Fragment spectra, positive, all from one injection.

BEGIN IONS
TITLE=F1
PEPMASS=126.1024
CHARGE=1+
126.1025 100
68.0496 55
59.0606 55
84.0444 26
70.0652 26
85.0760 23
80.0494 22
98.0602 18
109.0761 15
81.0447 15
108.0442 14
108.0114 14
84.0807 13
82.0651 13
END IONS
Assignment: Composition C6H12N3+; not identified further. Confidence 0.99. Eluted at 3.3 min.
Peak formulas, by exact mass: m/z 126.1025 precursor; m/z 109.0761 C6H9N2+ (NH3 lost); m/z 85.0760 C4H9N2+ (C2H3N lost); m/z 84.0807 C5H10N+ (CH2N2 lost); m/z 82.0651 C5H8N+ (CH4N2 lost); m/z 81.0447 C4H5N2+ (C2H7N lost); m/z 80.0494 C5H6N+ (CH6N2 lost); m/z 70.0652 C4H8N+ (C2H4N2 lost); m/z 68.0496 C4H6N+ (C2H6N2 lost); m/z 59.0606 C2H7N2+ (C4H5N lost)

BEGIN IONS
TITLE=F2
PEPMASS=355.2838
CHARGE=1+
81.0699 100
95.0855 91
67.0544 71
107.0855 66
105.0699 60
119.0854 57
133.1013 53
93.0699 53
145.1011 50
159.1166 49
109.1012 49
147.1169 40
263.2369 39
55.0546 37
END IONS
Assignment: Composition C21H39O4+; not identified further. Confidence 1.00. Eluted at 3.2 min.
Peak formulas, by exact mass: m/z 263.2369 C18H31O+ (C3H8O3 lost); m/z 159.1166 C12H15+ (C9H24O4 lost); m/z 147.1169 C11H15+; m/z 145.1011 C11H13+; m/z 133.1013 C10H13+; m/z 119.0854 C9H11+; m/z 109.1012 C8H13+; m/z 107.0855 C8H11+; m/z 105.0699 C8H9+; m/z 95.0855 C7H11+; m/z 93.0699 C7H9+; m/z 81.0699 C6H9+; m/z 67.0544 C5H7+; m/z 55.0546 C4H7+

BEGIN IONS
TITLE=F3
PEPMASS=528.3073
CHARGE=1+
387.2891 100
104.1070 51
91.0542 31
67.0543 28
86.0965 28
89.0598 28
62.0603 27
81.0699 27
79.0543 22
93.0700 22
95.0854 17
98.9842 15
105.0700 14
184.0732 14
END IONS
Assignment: Composition C27H47NO7P+; not identified further. Confidence 0.99. Eluted at 3.0 min.
Peak formulas, by exact mass: m/z 387.2891 C25H39O3+ (C2H8NO4P lost); m/z 184.0732 C5H15NO4P+; m/z 105.0700 C8H9+; m/z 104.1070 C5H14NO+; m/z 98.9842 H4O4P+; m/z 95.0854 C7H11+; m/z 93.0700 C7H9+; m/z 91.0542 C7H7+; m/z 86.0965 C5H12N+; m/z 81.0699 C6H9+; m/z 79.0543 C6H7+; m/z 67.0543 C5H7+; m/z 62.0603 C2H8NO+

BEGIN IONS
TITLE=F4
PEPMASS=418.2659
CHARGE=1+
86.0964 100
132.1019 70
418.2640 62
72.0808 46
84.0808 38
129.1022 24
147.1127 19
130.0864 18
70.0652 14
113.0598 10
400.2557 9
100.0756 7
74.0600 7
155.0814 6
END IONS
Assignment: Ion C18H36N5O6+, likely [M+H]+ of C18H35N5O6; structure open. Likely class: Polypeptides. Confidence 0.88. Eluted at 0.4 min.
Peak formulas, by exact mass: m/z 418.2640 precursor; m/z 400.2557 C18H34N5O5+ (H2O lost); m/z 155.0814 C7H11N2O2+; m/z 147.1127 C6H15N2O2+; m/z 132.1019 C6H14NO2+; m/z 130.0864 C6H12NO2+; m/z 129.1022 C6H13N2O+; m/z 113.0598 C6H9O2+; m/z 100.0756 C5H10NO+; m/z 86.0964 C5H12N+; m/z 84.0808 C5H10N+; m/z 74.0600 C3H8NO+; m/z 72.0808 C4H10N+; m/z 70.0652 C4H8N+

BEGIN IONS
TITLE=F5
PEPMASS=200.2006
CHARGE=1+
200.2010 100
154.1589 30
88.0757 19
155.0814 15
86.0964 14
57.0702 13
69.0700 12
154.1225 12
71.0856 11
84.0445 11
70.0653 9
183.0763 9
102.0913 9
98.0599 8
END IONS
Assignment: Ion C12H26NO+, likely [M+H]+ of C12H25NO; structure open. Confidence 0.98. Eluted at 2.9 min.
Ranked candidates for C12H25NO [M+H]+: 44% Dodecanamide, CCCCCCCCCCCC(N)=O; 56% not listed
Peak formulas, by exact mass: m/z 200.2010 precursor; m/z 154.1589 C10H20N+ (C2H6O lost); m/z 102.0913 C5H12NO+ (C7H14 lost); m/z 88.0757 C4H10NO+ (C8H16 lost); m/z 86.0964 C5H12N+ (C7H14O lost); m/z 71.0856 C5H11+ (C7H15NO lost); m/z 70.0653 C4H8N+ (C8H18O lost); m/z 69.0700 C5H9+ (C7H17NO lost); m/z 57.0702 C4H9+ (C8H17NO lost)

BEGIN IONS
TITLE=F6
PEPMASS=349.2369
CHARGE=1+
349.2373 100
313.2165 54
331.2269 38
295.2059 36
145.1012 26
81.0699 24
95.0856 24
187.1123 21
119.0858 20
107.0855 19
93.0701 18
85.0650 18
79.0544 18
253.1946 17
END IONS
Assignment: Ion C21H33O4+, likely [M+H]+ of C21H32O4; structure open. Likely class: Steroids and steroid derivatives. Confidence 0.84. Eluted at 0.1 min.
Ranked candidates for C21H32O4 [M+H]+: 46% Alfadolone, CC12CC(=O)C3C(CCC4CC(O)CCC43C)C1CCC2C(=O)CO; 14% CC(=O)C1(O)CCC2C3CCC4CC(O)CCC4(C)C3C(=O)CC21C; 12% CC(=O)C1CCC2C3CCC4CC(O)C(O)CC4(C)C3C(=O)CC12C; 3% CC(=O)C1CCC2C3C(=O)CC4CC(O)CCC4(C)C3C(O)CC12C; 25% not listed
Peak formulas, by exact mass: m/z 349.2373 precursor; m/z 331.2269 C21H31O3+ (H2O lost); m/z 313.2165 C21H29O2+ (2 H2O lost); m/z 295.2059 C21H27O+ (3 H2O lost); m/z 253.1946 C19H25+ (C2H8O4 lost); m/z 187.1123 C13H15O+ (C8H18O3 lost); m/z 145.1012 C11H13+; m/z 119.0858 C9H11+; m/z 107.0855 C8H11+; m/z 95.0856 C7H11+; m/z 93.0701 C7H9+; m/z 85.0650 C5H9O+; m/z 81.0699 C6H9+; m/z 79.0544 C6H7+

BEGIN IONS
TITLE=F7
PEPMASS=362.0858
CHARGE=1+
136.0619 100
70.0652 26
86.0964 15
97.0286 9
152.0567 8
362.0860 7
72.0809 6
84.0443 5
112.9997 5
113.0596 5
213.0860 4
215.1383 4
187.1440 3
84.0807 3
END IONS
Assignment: Ion C11H17N5O7P+, likely [M+H]+ of C11H16N5O7P; structure open. Confidence 0.91. Eluted at 0.9 min.
Ranked candidates for C11H16N5O7P [M+H]+: 47% COP(=O)(O)OCC1OC(n2cnc3c(N)ncnc32)C(O)C1O; 3% COP(=O)(O)OC1C(CO)OC(n2cnc3c(N)ncnc32)C1O; 50% not listed
Peak formulas, by exact mass: m/z 362.0860 precursor; m/z 152.0567 C5H6N5O+; m/z 136.0619 C5H6N5+; m/z 113.0596 C6H9O2+; m/z 112.9997 CH6O4P+; m/z 97.0286 C5H5O2+; m/z 86.0964 C5H12N+; m/z 84.0443 C4H6NO+; m/z 72.0809 C4H10N+; m/z 70.0652 C4H8N+

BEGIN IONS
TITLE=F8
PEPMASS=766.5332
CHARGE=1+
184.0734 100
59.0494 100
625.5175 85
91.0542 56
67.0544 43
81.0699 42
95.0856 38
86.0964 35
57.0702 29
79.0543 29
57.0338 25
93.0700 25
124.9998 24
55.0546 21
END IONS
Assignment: Composition C43H77NO8P+; not identified further. Confidence 0.99. Eluted at 3.8 min.
Peak formulas, by exact mass: m/z 184.0734 C5H15NO4P+; m/z 124.9998 C2H6O4P+; m/z 95.0856 C7H11+; m/z 93.0700 C7H9+; m/z 91.0542 C7H7+; m/z 86.0964 C5H12N+; m/z 81.0699 C6H9+; m/z 79.0543 C6H7+; m/z 67.0544 C5H7+; m/z 59.0494 C3H7O+; m/z 57.0702 C4H9+; m/z 57.0338 C3H5O+; m/z 55.0546 C4H7+

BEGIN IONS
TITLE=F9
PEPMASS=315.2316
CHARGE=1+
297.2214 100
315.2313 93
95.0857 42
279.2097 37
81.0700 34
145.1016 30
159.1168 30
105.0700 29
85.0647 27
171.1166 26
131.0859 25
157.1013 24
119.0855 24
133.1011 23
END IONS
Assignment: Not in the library, but it fragments like Alfaxalone (CC(=O)C1CCC2C3CCC4CC(O)CCC4(C)C3C(=O)CC12C) offset by -18.0106 = -H2O. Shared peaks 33, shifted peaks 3. Ion formula C21H31O2+. Most simply water lost: an anhydro form, or an in-source dehydration ion of the same compound, position undetermined. The scaffold is a hypothesis. Eluted at 0.1 min.
Peak formulas, by exact mass: m/z 315.2313 precursor; m/z 297.2214 C21H29O+ (H2O lost); m/z 279.2097 C21H27+ (2 H2O lost); m/z 171.1166 C13H15+ (C8H16O2 lost); m/z 159.1168 C12H15+ (C9H16O2 lost); m/z 157.1013 C12H13+ (C9H18O2 lost); m/z 145.1016 C11H13+ (C10H18O2 lost); m/z 133.1011 C10H13+ (C11H18O2 lost); m/z 131.0859 C10H11+ (C11H20O2 lost); m/z 119.0855 C9H11+ (C12H20O2 lost); m/z 105.0700 C8H9+; m/z 95.0857 C7H11+; m/z 85.0647 C5H9O+; m/z 81.0700 C6H9+

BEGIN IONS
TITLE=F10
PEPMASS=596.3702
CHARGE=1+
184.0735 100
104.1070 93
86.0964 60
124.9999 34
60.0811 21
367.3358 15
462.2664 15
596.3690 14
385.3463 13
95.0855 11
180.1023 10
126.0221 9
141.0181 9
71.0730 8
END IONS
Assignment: [M+H]+ of LPC 24:6, C32H54NO7P (rule-based lipid annotation). The chain is known only by its carbons and double bonds. Eluted at 3.0 min.
Peak formulas, by exact mass: m/z 596.3690 precursor; m/z 385.3463 C27H45O+; m/z 367.3358 C27H43+; m/z 184.0735 C5H15NO4P+; m/z 180.1023 C10H14NO2+; m/z 141.0181 C6H5O4+; m/z 124.9999 C2H6O4P+; m/z 104.1070 C5H14NO+; m/z 95.0855 C7H11+; m/z 86.0964 C5H12N+; m/z 60.0811 C3H10N+

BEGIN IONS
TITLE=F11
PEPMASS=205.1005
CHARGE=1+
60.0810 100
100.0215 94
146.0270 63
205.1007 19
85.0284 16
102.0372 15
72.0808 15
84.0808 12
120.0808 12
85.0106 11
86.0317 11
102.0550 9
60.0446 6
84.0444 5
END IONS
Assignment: Best ion formula, uncertain: C8H17N2O2S+. Likely class: Carboxylic acids and derivatives. Confidence 0.69. Eluted at 0.4 min.
Ranked candidates for C8H17N2O2S [M]+: 17% C[N+](C)(C)CC1NC(C(=O)O)CS1 (in silico); 83% not listed
Peak formulas, by exact mass: m/z 205.1007 precursor; m/z 146.0270 C5H8NO2S+ (C3H9N lost); m/z 120.0808 C8H10N+ (H7NO2S lost); m/z 102.0550 C4H8NO2+ (C4H9NS lost); m/z 102.0372 C4H8NS+ (C4H9NO2 lost); m/z 100.0215 C4H6NS+ (C4H11NO2 lost); m/z 85.0284 C4H5O2+ (C4H12N2S lost); m/z 85.0106 C4H5S+ (C4H12N2O2 lost); m/z 84.0808 C5H10N+ (C3H7NO2S lost); m/z 84.0444 C4H6NO+ (C4H11NOS lost); m/z 72.0808 C4H10N+ (C4H7NO2S lost); m/z 60.0810 C3H10N+ (C5H7NO2S lost); m/z 60.0446 C2H6NO+ (C6H11NOS lost)

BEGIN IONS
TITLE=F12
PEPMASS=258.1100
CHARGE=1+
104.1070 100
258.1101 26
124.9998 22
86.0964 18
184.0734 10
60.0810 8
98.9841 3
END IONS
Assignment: Not annotated. Eluted at 0.4 min.

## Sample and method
Organism: Mus musculus
Mass spectrometer: Q Exactive
Study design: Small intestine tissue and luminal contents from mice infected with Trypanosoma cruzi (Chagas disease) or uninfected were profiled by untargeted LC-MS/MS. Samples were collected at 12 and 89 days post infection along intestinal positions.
Run details: setting: ileum; material: small intestine tissue; health: Chagas disease; method: C8 reverse phase, positive mode, Q Exactive ddMS2; treatment: Trypanosoma cruzi infection; time: 12 days post infection; distance from anus: 10 cm
Title: Mice GIMap Small-Intestine Positive
Accession: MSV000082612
